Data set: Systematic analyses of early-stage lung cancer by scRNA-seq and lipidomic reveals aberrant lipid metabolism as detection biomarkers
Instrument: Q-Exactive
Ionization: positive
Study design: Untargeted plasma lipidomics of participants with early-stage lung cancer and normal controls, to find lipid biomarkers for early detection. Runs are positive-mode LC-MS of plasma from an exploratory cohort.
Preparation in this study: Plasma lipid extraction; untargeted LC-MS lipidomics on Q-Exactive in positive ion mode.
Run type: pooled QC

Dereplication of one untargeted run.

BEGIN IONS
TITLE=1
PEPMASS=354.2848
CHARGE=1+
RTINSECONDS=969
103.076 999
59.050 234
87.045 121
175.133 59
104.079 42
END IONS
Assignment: Ion C17H40NO6+, likely [M+NH4]+ of C17H36O6; structure open. Estimated probability 0.95.
Possible structures for C17H36O6 [M+NH4]+ (probability): CCCCOCCOCCOCOCCOCCOCCCC 0.42 | something else 0.58
Peak formulas, by exact mass: 175.133 C9H19O3+ | 103.076 C5H11O2+ | 87.045 C4H7O2+ | 59.050 C3H7O+

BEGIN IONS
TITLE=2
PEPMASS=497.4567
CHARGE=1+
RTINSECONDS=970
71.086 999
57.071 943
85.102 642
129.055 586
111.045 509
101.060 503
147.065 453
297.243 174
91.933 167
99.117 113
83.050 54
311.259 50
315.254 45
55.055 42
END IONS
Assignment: Ion formula C31H61O4+; adduct and structure open. Class: Fatty Acyls. Estimated probability 0.98.
Peak formulas, by exact mass: 315.254 C18H35O4+ | 311.259 C19H35O3+ | 297.243 C18H33O3+ | 147.065 C6H11O4+ | 129.055 C6H9O3+ | 111.045 C6H7O2+ | 101.060 C5H9O2+ | 99.117 C7H15+ | 85.102 C6H13+ | 83.050 C5H7O+ | 71.086 C5H11+ | 57.071 C4H9+ | 55.055 C4H7+

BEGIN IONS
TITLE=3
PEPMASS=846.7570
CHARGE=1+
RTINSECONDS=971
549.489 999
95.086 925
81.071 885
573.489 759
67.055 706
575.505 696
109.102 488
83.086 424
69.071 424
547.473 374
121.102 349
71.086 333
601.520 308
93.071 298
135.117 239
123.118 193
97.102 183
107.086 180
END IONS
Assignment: triacylglycerol; TG 50:3; C53H96O6; [M+NH4]+.
Peak formulas, by exact mass: 601.520 C39H69O4+ | 575.505 C37H67O4+ | 573.489 C37H65O4+ | 549.489 C35H65O4+ | 547.473 C35H63O4+ | 135.117 C10H15+ | 123.118 C9H15+ | 121.102 C9H13+ | 109.102 C8H13+ | 107.086 C8H11+ | 97.102 C7H13+ | 95.086 C7H11+ | 93.071 C7H9+ | 83.086 C6H11+ | 81.071 C6H9+ | 71.086 C5H11+ | 69.071 C5H9+ | 67.055 C5H7+

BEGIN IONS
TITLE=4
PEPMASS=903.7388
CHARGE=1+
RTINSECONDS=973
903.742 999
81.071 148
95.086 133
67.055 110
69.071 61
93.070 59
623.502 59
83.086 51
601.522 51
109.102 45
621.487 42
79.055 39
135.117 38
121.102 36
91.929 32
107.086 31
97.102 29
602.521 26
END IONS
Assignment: Ion C57H100NaO6+, likely [M+Na]+ of C57H100O6; structure open. Estimated probability 0.90.
Peak formulas, by exact mass: 903.742 precursor | 135.117 C10H15+ | 121.102 C9H13+ | 109.102 C8H13+ | 107.086 C8H11+ | 97.102 C7H13+ | 95.086 C7H11+ | 93.070 C7H9+ | 83.086 C6H11+ | 81.071 C6H9+ | 79.055 C6H7+ | 69.071 C5H9+ | 67.055 C5H7+

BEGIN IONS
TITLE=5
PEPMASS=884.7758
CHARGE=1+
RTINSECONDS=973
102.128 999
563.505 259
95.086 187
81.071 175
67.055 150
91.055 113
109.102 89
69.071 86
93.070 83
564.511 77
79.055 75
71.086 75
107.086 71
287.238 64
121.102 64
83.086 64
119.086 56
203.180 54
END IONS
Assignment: Ion formula C56H102NO6+; adduct and structure open. Estimated probability 1.00.
Peak formulas, by exact mass: 563.505 C36H67O4+ | 287.238 C20H31O+ | 203.180 C15H23+ | 121.102 C9H13+ | 119.086 C9H11+ | 109.102 C8H13+ | 107.086 C8H11+ | 95.086 C7H11+ | 93.070 C7H9+ | 91.055 C7H7+ | 83.086 C6H11+ | 81.071 C6H9+ | 79.055 C6H7+ | 71.086 C5H11+ | 69.071 C5H9+ | 67.055 C5H7+

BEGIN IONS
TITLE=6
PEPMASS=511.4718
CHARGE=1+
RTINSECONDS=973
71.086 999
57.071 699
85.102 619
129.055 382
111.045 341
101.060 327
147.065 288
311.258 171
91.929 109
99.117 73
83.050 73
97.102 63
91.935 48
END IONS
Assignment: Ion formula C32H63O4+; adduct and structure open. Estimated probability 0.99.
Peak formulas, by exact mass: 311.258 C19H35O3+ | 147.065 C6H11O4+ | 129.055 C6H9O3+ | 111.045 C6H7O2+ | 101.060 C5H9O2+ | 99.117 C7H15+ | 97.102 C7H13+ | 85.102 C6H13+ | 83.050 C5H7O+ | 71.086 C5H11+ | 57.071 C4H9+

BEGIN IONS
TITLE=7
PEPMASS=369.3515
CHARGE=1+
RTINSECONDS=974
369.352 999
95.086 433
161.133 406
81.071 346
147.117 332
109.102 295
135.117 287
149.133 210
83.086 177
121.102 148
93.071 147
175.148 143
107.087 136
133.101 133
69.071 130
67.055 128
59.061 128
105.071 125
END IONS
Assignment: Ion formula C27H45+; adduct and structure open. Class: Steroids and steroid derivatives. Estimated probability 1.00.
Peak formulas, by exact mass: 369.352 precursor | 175.148 C13H19+ | 161.133 C12H17+ | 149.133 C11H17+ | 147.117 C11H15+ | 135.117 C10H15+ | 133.101 C10H13+ | 121.102 C9H13+ | 109.102 C8H13+ | 107.087 C8H11+ | 105.071 C8H9+ | 95.086 C7H11+ | 93.071 C7H9+ | 83.086 C6H11+ | 81.071 C6H9+ | 69.071 C5H9+ | 67.055 C5H7+

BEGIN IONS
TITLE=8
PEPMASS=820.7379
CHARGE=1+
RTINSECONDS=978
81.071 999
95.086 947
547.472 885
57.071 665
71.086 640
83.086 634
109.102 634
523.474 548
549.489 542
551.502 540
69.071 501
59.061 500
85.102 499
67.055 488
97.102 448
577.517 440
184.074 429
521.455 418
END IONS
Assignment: Lipid: TG 48:2 (C51H94O6, [M+NH4]+).
Peak formulas, by exact mass: 577.517 C37H69O4+ | 551.502 C35H67O4+ | 549.489 C35H65O4+ | 547.472 C35H63O4+ | 523.474 C33H63O4+ | 109.102 C8H13+ | 97.102 C7H13+ | 95.086 C7H11+ | 85.102 C6H13+ | 83.086 C6H11+ | 81.071 C6H9+ | 71.086 C5H11+ | 69.071 C5H9+ | 67.055 C5H7+ | 57.071 C4H9+

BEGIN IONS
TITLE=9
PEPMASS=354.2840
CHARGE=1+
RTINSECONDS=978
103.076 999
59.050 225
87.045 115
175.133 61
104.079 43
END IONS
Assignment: Ion C17H40NO6+, likely [M+NH4]+ of C17H36O6; structure open. Class: Organooxygen compounds. Estimated probability 0.95.
Possible structures for C17H36O6 [M+NH4]+ (probability): CCCCOCCOCCOCOCCOCCOCCCC 0.42 | something else 0.58
Peak formulas, by exact mass: 175.133 C9H19O3+ | 103.076 C5H11O2+ | 87.045 C4H7O2+ | 59.050 C3H7O+

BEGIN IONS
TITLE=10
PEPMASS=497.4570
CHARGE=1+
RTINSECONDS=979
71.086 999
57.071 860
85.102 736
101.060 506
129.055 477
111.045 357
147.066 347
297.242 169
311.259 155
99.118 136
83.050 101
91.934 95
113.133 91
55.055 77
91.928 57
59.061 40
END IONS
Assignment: Ion formula C31H61O4+; adduct and structure open. Class: Fatty Acyls. Estimated probability 0.98.
Peak formulas, by exact mass: 311.259 C19H35O3+ | 297.242 C18H33O3+ | 147.066 C6H11O4+ | 129.055 C6H9O3+ | 113.133 C8H17+ | 111.045 C6H7O2+ | 101.060 C5H9O2+ | 99.118 C7H15+ | 85.102 C6H13+ | 83.050 C5H7O+ | 71.086 C5H11+ | 57.071 C4H9+ | 55.055 C4H7+

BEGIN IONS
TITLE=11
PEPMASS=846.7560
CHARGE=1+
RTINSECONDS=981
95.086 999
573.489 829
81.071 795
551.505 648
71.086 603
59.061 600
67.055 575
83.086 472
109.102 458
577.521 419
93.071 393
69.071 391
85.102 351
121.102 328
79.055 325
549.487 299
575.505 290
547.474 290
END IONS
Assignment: Level 3: TG 50:3 | C53H96O6 | [M+NH4]+.
Peak formulas, by exact mass: 577.521 C37H69O4+ | 575.505 C37H67O4+ | 573.489 C37H65O4+ | 551.505 C35H67O4+ | 549.487 C35H65O4+ | 547.474 C35H63O4+ | 121.102 C9H13+ | 109.102 C8H13+ | 95.086 C7H11+ | 93.071 C7H9+ | 85.102 C6H13+ | 83.086 C6H11+ | 81.071 C6H9+ | 79.055 C6H7+ | 71.086 C5H11+ | 69.071 C5H9+ | 67.055 C5H7+

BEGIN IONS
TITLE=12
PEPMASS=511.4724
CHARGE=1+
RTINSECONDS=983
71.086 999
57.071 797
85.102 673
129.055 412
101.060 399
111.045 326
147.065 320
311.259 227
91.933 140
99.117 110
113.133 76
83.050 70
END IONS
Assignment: Ion formula C32H63O4+; adduct and structure open. Class: Fatty Acyls. Estimated probability 0.99.
Peak formulas, by exact mass: 311.259 C19H35O3+ | 147.065 C6H11O4+ | 129.055 C6H9O3+ | 113.133 C8H17+ | 111.045 C6H7O2+ | 101.060 C5H9O2+ | 99.117 C7H15+ | 85.102 C6H13+ | 83.050 C5H7O+ | 71.086 C5H11+ | 57.071 C4H9+

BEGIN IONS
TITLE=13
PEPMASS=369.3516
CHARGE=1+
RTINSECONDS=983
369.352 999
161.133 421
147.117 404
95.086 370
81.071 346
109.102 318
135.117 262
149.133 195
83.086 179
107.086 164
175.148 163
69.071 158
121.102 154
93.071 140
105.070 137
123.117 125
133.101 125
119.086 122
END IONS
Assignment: Ion formula C27H45+; adduct and structure open. Class: Steroids and steroid derivatives. Possibly formed in the source. Estimated probability 1.00.
Peak formulas, by exact mass: 369.352 precursor | 175.148 C13H19+ | 161.133 C12H17+ | 149.133 C11H17+ | 147.117 C11H15+ | 135.117 C10H15+ | 133.101 C10H13+ | 123.117 C9H15+ | 121.102 C9H13+ | 119.086 C9H11+ | 109.102 C8H13+ | 107.086 C8H11+ | 105.070 C8H9+ | 95.086 C7H11+ | 93.071 C7H9+ | 83.086 C6H11+ | 81.071 C6H9+ | 69.071 C5H9+

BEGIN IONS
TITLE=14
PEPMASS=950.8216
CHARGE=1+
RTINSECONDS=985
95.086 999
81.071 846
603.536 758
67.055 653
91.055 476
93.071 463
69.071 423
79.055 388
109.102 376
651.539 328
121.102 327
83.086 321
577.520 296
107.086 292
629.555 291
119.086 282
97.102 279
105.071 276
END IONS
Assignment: [M+NH4]+ of TG 58:7, C61H104O6 (rule-based lipid annotation). Sum composition; the individual chains are not resolved.
Peak formulas, by exact mass: 651.539 C43H71O4+ | 629.555 C41H73O4+ | 603.536 C39H71O4+ | 577.520 C37H69O4+ | 121.102 C9H13+ | 119.086 C9H11+ | 109.102 C8H13+ | 107.086 C8H11+ | 105.071 C8H9+ | 97.102 C7H13+ | 95.086 C7H11+ | 93.071 C7H9+ | 91.055 C7H7+ | 83.086 C6H11+ | 81.071 C6H9+ | 79.055 C6H7+ | 69.071 C5H9+ | 67.055 C5H7+

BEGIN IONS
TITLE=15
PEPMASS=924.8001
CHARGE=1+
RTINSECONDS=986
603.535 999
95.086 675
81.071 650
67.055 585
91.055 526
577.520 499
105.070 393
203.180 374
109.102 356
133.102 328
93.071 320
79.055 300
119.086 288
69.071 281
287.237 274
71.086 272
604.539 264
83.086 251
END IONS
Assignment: Ion formula C59H106NO6+; adduct and structure open. Estimated probability 1.00.
Peak formulas, by exact mass: 603.535 C39H71O4+ | 577.520 C37H69O4+ | 287.237 C20H31O+ | 203.180 C15H23+ | 133.102 C10H13+ | 119.086 C9H11+ | 109.102 C8H13+ | 105.070 C8H9+ | 95.086 C7H11+ | 93.071 C7H9+ | 91.055 C7H7+ | 83.086 C6H11+ | 81.071 C6H9+ | 79.055 C6H7+ | 71.086 C5H11+ | 69.071 C5H9+ | 67.055 C5H7+

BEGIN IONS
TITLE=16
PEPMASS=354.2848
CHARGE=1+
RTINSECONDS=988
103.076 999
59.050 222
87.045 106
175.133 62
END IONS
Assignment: Ion C17H40NO6+, likely [M+NH4]+ of C17H36O6; structure open. Estimated probability 0.95.
Possible structures for C17H36O6 [M+NH4]+ (probability): CCCCOCCOCCOCOCCOCCOCCCC 0.42 | something else 0.58
Peak formulas, by exact mass: 175.133 C9H19O3+ | 103.076 C5H11O2+ | 87.045 C4H7O2+ | 59.050 C3H7O+

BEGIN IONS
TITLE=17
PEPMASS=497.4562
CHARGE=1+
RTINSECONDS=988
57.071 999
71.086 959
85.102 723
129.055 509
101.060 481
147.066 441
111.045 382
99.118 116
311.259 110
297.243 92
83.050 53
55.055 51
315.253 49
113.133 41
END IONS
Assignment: Ion formula C31H61O4+; adduct and structure open. Class: Fatty Acyls. Estimated probability 0.99.
Peak formulas, by exact mass: 315.253 C18H35O4+ | 311.259 C19H35O3+ | 297.243 C18H33O3+ | 147.066 C6H11O4+ | 129.055 C6H9O3+ | 113.133 C8H17+ | 111.045 C6H7O2+ | 101.060 C5H9O2+ | 99.118 C7H15+ | 85.102 C6H13+ | 83.050 C5H7O+ | 71.086 C5H11+ | 57.071 C4H9+ | 55.055 C4H7+

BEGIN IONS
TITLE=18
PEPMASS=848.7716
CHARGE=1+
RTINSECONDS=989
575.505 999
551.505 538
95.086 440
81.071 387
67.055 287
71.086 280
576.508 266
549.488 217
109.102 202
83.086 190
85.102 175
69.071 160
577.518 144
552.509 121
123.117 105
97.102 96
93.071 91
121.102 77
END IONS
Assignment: triacylglycerol; TG 50:2; C53H98O6; [M+NH4]+.
Peak formulas, by exact mass: 577.518 C37H69O4+ | 575.505 C37H67O4+ | 551.505 C35H67O4+ | 549.488 C35H65O4+ | 123.117 C9H15+ | 121.102 C9H13+ | 109.102 C8H13+ | 97.102 C7H13+ | 95.086 C7H11+ | 93.071 C7H9+ | 85.102 C6H13+ | 83.086 C6H11+ | 81.071 C6H9+ | 71.086 C5H11+ | 69.071 C5H9+ | 67.055 C5H7+

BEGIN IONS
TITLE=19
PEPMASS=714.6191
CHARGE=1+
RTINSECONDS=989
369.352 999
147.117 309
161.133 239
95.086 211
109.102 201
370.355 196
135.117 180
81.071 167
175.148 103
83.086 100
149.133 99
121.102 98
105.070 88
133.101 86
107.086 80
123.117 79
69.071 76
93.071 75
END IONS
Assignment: Fragments are those of a cholesteryl ester. Mass fits CE 22:6, C49H76O2, as [M+NH4]+.
Peak formulas, by exact mass: 369.352 C27H45+ | 175.148 C13H19+ | 161.133 C12H17+ | 149.133 C11H17+ | 147.117 C11H15+ | 135.117 C10H15+ | 133.101 C10H13+ | 123.117 C9H15+ | 121.102 C9H13+ | 109.102 C8H13+ | 107.086 C8H11+ | 105.070 C8H9+ | 95.086 C7H11+ | 93.071 C7H9+ | 83.086 C6H11+ | 81.071 C6H9+ | 69.071 C5H9+

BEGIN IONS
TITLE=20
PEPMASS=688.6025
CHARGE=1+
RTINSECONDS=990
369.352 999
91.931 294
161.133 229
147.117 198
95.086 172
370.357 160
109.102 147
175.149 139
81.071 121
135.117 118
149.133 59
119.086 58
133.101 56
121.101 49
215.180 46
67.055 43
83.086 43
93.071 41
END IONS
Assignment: CE 20:5, C47H74O2, [M+NH4]+; cholesteryl ester by its class-specific fragments.
Peak formulas, by exact mass: 369.352 C27H45+ | 215.180 C16H23+ | 175.149 C13H19+ | 161.133 C12H17+ | 149.133 C11H17+ | 147.117 C11H15+ | 135.117 C10H15+ | 133.101 C10H13+ | 121.101 C9H13+ | 119.086 C9H11+ | 109.102 C8H13+ | 95.086 C7H11+ | 93.071 C7H9+ | 83.086 C6H11+ | 81.071 C6H9+ | 67.055 C5H7+

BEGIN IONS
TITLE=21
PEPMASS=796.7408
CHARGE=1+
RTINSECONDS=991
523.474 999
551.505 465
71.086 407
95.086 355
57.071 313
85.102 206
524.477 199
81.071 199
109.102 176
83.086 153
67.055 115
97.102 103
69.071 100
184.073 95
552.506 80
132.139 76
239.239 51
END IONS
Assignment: triacylglycerol; TG 46:0; C49H94O6; [M+NH4]+.
Peak formulas, by exact mass: 551.505 C35H67O4+ | 523.474 C33H63O4+ | 239.239 C16H31O+ | 132.139 C7H18NO+ | 109.102 C8H13+ | 97.102 C7H13+ | 95.086 C7H11+ | 85.102 C6H13+ | 83.086 C6H11+ | 81.071 C6H9+ | 71.086 C5H11+ | 69.071 C5H9+ | 67.055 C5H7+ | 57.071 C4H9+

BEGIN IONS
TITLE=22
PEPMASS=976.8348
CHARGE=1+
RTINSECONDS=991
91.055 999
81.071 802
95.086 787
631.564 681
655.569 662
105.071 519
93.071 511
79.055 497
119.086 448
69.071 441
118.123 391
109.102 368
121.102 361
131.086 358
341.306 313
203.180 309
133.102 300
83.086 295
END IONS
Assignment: Ion formula C63H110NO6+; adduct and structure open. Estimated probability 0.98.
Peak formulas, by exact mass: 655.569 C43H75O4+ | 631.564 C41H75O4+ | 341.306 C21H41O3+ | 203.180 C15H23+ | 133.102 C10H13+ | 131.086 C10H11+ | 121.102 C9H13+ | 119.086 C9H11+ | 109.102 C8H13+ | 105.071 C8H9+ | 95.086 C7H11+ | 93.071 C7H9+ | 91.055 C7H7+ | 83.086 C6H11+ | 81.071 C6H9+ | 79.055 C6H7+ | 69.071 C5H9+

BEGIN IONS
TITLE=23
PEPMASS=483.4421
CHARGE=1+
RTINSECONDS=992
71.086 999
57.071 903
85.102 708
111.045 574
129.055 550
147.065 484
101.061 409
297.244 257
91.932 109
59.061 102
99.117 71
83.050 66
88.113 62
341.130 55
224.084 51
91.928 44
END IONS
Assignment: Ion C30H59O4+, likely [M+H]+ of C30H58O4; structure open. Estimated probability 0.98.
Possible structures for C30H58O4 [M+H]+ (probability): bis(10-methylundecyl) hexanedioate, CC(C)CCCCCCCCCOC(=O)CCCCC(=O)OCCCCCCCCCC(C)C 0.24 | didodecyl hexanedioate, CCCCCCCCCCCCOC(=O)CCCCC(=O)OCCCCCCCCCCCC 0.09 | bis(2-ethyldecyl) hexanedioate, CCCCCCCCC(CC)COC(=O)CCCCC(=O)OCC(CC)CCCCCCCC 0.05 | bis(2-butyloctyl) hexanedioate, CCCCCCC(CCCC)COC(=O)CCCCC(=O)OCC(CCCC)CCCCCC 0.04 | something else 0.58
Peak formulas, by exact mass: 297.244 C18H33O3+ | 147.065 C6H11O4+ | 129.055 C6H9O3+ | 111.045 C6H7O2+ | 101.061 C5H9O2+ | 99.117 C7H15+ | 85.102 C6H13+ | 83.050 C5H7O+ | 71.086 C5H11+ | 57.071 C4H9+

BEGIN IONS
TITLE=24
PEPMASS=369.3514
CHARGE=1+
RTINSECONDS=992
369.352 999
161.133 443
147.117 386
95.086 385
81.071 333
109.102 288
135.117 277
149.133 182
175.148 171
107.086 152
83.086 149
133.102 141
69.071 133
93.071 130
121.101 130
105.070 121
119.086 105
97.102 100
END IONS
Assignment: Ion formula C27H45+; adduct and structure open. Estimated probability 1.00.
Peak formulas, by exact mass: 369.352 precursor | 175.148 C13H19+ | 161.133 C12H17+ | 149.133 C11H17+ | 147.117 C11H15+ | 135.117 C10H15+ | 133.102 C10H13+ | 121.101 C9H13+ | 119.086 C9H11+ | 109.102 C8H13+ | 107.086 C8H11+ | 105.070 C8H9+ | 97.102 C7H13+ | 95.086 C7H11+ | 93.071 C7H9+ | 83.086 C6H11+ | 81.071 C6H9+ | 69.071 C5H9+

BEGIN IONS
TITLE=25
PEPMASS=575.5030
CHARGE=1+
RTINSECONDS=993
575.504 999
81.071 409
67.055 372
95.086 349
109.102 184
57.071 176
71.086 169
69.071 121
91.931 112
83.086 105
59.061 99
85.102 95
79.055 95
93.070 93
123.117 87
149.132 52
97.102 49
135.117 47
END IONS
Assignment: Ion C37H67O4+, likely [M+H-H2O]+ of C37H68O5; structure open. Estimated probability 0.92.
Peak formulas, by exact mass: 575.504 precursor | 149.132 C11H17+ | 135.117 C10H15+ | 123.117 C9H15+ | 109.102 C8H13+ | 97.102 C7H13+ | 95.086 C7H11+ | 93.070 C7H9+ | 85.102 C6H13+ | 83.086 C6H11+ | 81.071 C6H9+ | 79.055 C6H7+ | 71.086 C5H11+ | 69.071 C5H9+ | 67.055 C5H7+ | 57.071 C4H9+

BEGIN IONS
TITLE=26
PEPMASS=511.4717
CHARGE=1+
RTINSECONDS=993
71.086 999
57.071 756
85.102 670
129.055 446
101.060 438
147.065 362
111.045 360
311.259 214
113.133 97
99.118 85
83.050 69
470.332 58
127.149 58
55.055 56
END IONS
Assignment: Ion formula C32H63O4+; adduct and structure open. Estimated probability 0.99.
Peak formulas, by exact mass: 311.259 C19H35O3+ | 147.065 C6H11O4+ | 129.055 C6H9O3+ | 127.149 C9H19+ | 113.133 C8H17+ | 111.045 C6H7O2+ | 101.060 C5H9O2+ | 99.118 C7H15+ | 85.102 C6H13+ | 83.050 C5H7O+ | 71.086 C5H11+ | 57.071 C4H9+ | 55.055 C4H7+

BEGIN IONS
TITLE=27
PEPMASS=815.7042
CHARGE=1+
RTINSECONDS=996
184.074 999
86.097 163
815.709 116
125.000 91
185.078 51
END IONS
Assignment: [M+H]+ of SM 42:1;O2, C47H95N2O6P (rule-based lipid annotation). Sum composition; the individual chains are not resolved.
Peak formulas, by exact mass: 815.709 precursor | 86.097 C5H12N+

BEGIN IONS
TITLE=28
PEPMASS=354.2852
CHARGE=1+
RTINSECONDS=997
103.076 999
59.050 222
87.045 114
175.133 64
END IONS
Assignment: Ion C17H40NO6+, likely [M+NH4]+ of C17H36O6; structure open. Estimated probability 0.95.
Possible structures for C17H36O6 [M+NH4]+ (probability): CCCCOCCOCCOCOCCOCCOCCCC 0.42 | something else 0.58
Peak formulas, by exact mass: 175.133 C9H19O3+ | 103.076 C5H11O2+ | 87.045 C4H7O2+ | 59.050 C3H7O+

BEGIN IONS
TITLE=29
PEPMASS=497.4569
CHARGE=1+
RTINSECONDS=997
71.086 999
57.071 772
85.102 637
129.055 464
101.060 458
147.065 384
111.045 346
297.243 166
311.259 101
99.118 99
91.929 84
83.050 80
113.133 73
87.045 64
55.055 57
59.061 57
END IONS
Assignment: Ion formula C31H61O4+; adduct and structure open. Estimated probability 0.99.
Peak formulas, by exact mass: 311.259 C19H35O3+ | 297.243 C18H33O3+ | 147.065 C6H11O4+ | 129.055 C6H9O3+ | 113.133 C8H17+ | 111.045 C6H7O2+ | 101.060 C5H9O2+ | 99.118 C7H15+ | 87.045 C4H7O2+ | 85.102 C6H13+ | 83.050 C5H7O+ | 71.086 C5H11+ | 57.071 C4H9+ | 55.055 C4H7+
